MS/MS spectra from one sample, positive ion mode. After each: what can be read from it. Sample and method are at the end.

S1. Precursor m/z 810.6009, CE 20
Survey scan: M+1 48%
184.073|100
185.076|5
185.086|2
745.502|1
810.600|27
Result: Ion C46H85NO8P+, likely [M+H]+ of C46H84NO8P; structure open. Likely class: Glycerophospholipids. tR 4.4 min.

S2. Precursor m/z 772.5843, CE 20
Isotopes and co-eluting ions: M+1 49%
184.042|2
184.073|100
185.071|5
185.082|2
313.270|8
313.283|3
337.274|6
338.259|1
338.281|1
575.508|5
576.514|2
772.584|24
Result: Main product ions: 575.508 C37H67O4+, 337.274 C21H37O3+, 184.073 C5H15NO4P+. The ion is C43H83NO8P+. Likely class: Glycerophospholipids. tR 4.4 min.

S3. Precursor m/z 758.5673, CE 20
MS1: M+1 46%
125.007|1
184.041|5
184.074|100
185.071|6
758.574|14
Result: Fragment formulas: 184.074 C5H15NO4P+, 184.041 C11H6NO2+. Ion C42H81NO8P+, likely [M+H]+ of C42H80NO8P; structure open. tR 5.0 min.

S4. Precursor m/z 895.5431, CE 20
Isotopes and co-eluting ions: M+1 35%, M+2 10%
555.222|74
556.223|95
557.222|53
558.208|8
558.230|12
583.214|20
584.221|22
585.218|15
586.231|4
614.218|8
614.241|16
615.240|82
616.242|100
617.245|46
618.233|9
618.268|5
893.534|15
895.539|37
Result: Not annotated. tR 5.2 min.

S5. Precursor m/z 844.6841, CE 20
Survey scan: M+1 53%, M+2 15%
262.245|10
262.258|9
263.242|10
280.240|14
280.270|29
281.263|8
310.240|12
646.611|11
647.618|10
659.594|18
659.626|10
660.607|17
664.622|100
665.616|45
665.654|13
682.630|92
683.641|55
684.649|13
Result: Assigned ions: 683.641 C46H83O3+, 664.622 C42H82NO4+. Ion C48H94NO10+, likely [M+H]+ of C48H93NO10; structure open. tR 5.3 min.

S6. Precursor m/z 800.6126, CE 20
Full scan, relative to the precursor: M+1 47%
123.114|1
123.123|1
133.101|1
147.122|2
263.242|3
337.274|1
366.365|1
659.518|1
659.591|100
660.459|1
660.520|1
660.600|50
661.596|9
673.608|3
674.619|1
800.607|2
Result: The ion is C45H87NO8P+. Likely class: Glycerophospholipids. tR 5.6 min.

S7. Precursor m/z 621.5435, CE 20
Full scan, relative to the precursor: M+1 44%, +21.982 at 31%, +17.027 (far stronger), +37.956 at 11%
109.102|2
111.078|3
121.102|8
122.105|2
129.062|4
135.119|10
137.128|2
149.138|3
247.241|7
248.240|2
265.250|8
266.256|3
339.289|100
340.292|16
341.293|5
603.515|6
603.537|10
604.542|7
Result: Assigned ions: 603.537 C39H71O4+, 339.289 C21H39O3+, 135.119 C10H15+, 121.102 C9H13+. Ion C39H73O5+, likely [M+H]+ of C39H72O5; structure open. tR 5.6 min.

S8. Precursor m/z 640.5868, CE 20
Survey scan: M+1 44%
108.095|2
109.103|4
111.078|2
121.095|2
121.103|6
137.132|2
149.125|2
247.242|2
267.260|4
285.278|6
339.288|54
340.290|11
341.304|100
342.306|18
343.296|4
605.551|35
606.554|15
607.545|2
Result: Main product ions: 341.304 C21H41O3+, 339.288 C21H39O3+. Fragments are those of a diacylglycerol. Mass fits DG 18:0_18:1, C39H74O5, as [M+NH4]+. tR 6.0 min.

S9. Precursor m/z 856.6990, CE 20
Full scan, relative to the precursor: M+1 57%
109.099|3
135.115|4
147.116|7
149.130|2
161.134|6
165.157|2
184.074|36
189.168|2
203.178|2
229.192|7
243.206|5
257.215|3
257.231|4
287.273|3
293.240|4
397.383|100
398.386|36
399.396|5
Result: Unknown. tR 6.0 min.

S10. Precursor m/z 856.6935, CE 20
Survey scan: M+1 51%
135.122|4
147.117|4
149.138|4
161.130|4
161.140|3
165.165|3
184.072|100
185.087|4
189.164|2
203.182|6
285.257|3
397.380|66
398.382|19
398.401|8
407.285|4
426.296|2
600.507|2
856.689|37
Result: Not annotated. tR 6.0 min.

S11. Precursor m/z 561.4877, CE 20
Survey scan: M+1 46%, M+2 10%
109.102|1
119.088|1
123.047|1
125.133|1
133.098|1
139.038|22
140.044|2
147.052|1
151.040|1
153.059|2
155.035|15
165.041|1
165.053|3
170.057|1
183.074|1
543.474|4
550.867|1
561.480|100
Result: No confident match or formula. tR 6.1 min.

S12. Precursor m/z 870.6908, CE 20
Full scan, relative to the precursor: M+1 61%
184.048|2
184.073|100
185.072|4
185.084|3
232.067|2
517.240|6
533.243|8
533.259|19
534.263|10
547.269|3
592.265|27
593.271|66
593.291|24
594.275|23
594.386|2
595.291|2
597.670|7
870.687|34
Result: Lipid: PC 42:2 (C50H96NO8P, [M+H]+). tR 6.2 min.

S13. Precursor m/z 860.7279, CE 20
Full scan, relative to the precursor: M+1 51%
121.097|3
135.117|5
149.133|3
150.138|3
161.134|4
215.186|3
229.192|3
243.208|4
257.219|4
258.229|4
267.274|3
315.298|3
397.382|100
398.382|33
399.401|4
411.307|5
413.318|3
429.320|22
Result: Fragments: 411.307 C31H39+, 398.382 C28H48N+, 397.382 C29H49+, 135.117 C10H15+. The ion is C53H98NO7+. tR 6.6 min.

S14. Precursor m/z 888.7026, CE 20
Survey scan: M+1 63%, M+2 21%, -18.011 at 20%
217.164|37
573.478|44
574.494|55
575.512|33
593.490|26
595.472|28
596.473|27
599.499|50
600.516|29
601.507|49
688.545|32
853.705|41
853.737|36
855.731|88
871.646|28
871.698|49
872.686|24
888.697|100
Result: Main product ions: 872.686 C56H90NO6+, 600.516 C42H66NO+, 596.473 C38H62NO4+, 595.472 C39H63O4+. Precursor ion composition C57H94NO6+; no structure assigned. tR 6.7 min.

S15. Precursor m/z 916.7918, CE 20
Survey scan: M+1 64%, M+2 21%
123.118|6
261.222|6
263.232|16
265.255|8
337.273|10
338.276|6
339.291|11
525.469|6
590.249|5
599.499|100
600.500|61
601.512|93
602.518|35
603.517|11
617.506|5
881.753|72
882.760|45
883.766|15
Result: Fragment formulas: 882.760 C56H100NO6+, 601.512 C35H69O7+, 600.500 C38H66NO4+. The ion is C57H106NO7+. Likely class: Glycerolipids. tR 6.9 min.

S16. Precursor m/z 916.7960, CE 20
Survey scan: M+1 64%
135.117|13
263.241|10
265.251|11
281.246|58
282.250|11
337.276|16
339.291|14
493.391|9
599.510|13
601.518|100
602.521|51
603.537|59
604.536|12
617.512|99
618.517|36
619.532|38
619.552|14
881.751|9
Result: Assigned ions: 617.512 C39H69O5+, 603.537 C39H71O4+, 602.521 C38H68NO4+, 601.518 C39H69O4+. The ion is C57H106NO7+. Likely class: Glycerolipids. tR 7.7 min.

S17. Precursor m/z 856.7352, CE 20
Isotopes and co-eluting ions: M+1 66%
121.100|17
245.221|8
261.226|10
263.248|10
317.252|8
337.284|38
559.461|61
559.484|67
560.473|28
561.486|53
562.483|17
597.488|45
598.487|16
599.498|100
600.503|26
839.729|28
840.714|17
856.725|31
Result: Fragment formulas: 840.714 C53H94NO6+, 598.487 C38H64NO4+, 597.488 C39H65O4+, 562.483 C35H64NO4+, 561.486 C36H65O4+, 560.473 C35H62NO4+. The ion is C54H98NO6+. Likely class: Glycerolipids. tR 7.8 min.

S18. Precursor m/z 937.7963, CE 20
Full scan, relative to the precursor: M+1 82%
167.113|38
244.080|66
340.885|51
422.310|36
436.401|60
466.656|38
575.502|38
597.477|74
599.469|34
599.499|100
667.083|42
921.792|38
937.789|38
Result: The ion is C59H105N2O6+. This ion alone may not settle the call. tR 8.0 min.

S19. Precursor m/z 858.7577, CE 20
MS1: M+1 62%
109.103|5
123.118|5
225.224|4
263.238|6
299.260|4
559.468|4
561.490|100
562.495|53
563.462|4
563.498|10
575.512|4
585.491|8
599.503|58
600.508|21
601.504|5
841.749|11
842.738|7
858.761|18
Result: Fragment formulas: 599.503 C39H67O4+, 585.491 C38H65O4+, 561.490 C36H65O4+. Ion C54H100NO6+, likely [M+NH4]+ of C54H96O6; structure open. Likely class: Glycerolipids. tR 8.0 min.

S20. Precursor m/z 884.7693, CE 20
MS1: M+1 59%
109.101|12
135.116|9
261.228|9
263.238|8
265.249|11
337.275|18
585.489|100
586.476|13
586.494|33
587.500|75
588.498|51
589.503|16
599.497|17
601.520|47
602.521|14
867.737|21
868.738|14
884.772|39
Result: Fragment formulas: 588.498 C37H66NO4+, 585.489 C38H65O4+. The ion is C56H102NO6+. Likely class: Glycerolipids. tR 8.1 min.

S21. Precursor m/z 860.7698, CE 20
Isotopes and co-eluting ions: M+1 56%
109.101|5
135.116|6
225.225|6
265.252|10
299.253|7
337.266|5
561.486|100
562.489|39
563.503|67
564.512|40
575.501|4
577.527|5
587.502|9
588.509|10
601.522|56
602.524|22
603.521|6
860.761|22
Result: Main product ions: 563.503 C36H67O4+, 561.486 C36H65O4+. The ion is C54H102NO6+. Likely class: Glycerolipids. tR 8.4 min.

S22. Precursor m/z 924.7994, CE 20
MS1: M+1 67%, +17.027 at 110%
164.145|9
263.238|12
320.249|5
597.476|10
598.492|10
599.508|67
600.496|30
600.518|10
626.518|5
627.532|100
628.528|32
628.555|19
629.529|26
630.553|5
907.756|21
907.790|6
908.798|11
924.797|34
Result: Peaks explained: 627.532 C41H71O4+, 599.508 C39H67O4+. The ion is C59H106NO6+. Likely class: Glycerolipids. tR 8.4 min.

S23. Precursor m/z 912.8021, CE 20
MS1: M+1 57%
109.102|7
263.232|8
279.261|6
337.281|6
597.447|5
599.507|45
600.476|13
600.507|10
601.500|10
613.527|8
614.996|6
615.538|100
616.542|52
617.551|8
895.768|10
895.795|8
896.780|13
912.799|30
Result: Fragment formulas: 615.538 C40H71O4+, 599.507 C39H67O4+. Level 3: TG 55:5 | C58H102O6 | [M+NH4]+. tR 8.5 min.

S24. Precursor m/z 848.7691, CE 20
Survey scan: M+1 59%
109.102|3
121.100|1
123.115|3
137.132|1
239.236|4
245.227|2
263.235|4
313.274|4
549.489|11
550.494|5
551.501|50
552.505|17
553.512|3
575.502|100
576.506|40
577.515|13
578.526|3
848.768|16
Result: Fragments: 575.502 C37H67O4+, 551.501 C35H67O4+, 549.489 C35H65O4+, 239.236 C16H31O+. The ion is C53H102NO6+. tR 8.5 min.

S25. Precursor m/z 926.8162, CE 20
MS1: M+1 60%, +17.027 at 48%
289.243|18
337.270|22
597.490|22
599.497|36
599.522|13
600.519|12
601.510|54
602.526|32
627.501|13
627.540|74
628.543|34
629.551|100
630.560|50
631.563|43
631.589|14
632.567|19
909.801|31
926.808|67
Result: Peaks explained: 909.801 C59H105O6+, 631.589 C38H79O6+, 631.563 C41H75O4+, 629.551 C41H73O4+, 627.540 C41H71O4+, 597.490 C39H65O4+. The ion is best explained as C59H108NO6+. tR 8.8 min.

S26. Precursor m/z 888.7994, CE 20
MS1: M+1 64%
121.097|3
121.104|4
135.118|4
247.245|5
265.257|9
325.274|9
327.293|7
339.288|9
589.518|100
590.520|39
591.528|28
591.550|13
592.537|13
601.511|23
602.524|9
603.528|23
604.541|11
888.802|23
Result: Assigned ions: 592.537 C37H70NO4+, 589.518 C38H69O4+, 325.274 C20H37O3+, 247.245 C18H31+, 135.118 C10H15+. The ion is C56H106NO6+. Likely class: Glycerolipids. tR 8.8 min.

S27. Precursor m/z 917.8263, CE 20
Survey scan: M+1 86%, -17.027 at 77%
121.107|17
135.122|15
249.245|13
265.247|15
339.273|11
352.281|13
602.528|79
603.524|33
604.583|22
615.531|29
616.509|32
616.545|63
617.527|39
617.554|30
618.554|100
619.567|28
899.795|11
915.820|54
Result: The ion is C57H109N2O6+. This ion alone may not settle the call. tR 8.9 min.

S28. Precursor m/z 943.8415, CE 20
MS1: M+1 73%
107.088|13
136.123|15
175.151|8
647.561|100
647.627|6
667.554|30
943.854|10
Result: The ion is C59H111N2O6+. This ion alone may not settle the call. tR 9.0 min.

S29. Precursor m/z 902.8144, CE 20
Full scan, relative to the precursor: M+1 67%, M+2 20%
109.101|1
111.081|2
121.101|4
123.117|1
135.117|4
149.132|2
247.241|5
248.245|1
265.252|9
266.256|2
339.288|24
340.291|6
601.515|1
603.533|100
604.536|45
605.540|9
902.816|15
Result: Peaks explained: 603.533 C39H71O4+, 265.252 C18H33O+, 247.241 C18H31+. The ion is C57H108NO6+. Likely class: Glycerolipids. tR 9.1 min.

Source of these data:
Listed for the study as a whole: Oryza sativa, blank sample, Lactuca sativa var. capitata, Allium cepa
MS platform: Waters Xevo G2 Q-Tof
Run details: tissue: flower bud, flower; organism: Glehnia littoralis
Study: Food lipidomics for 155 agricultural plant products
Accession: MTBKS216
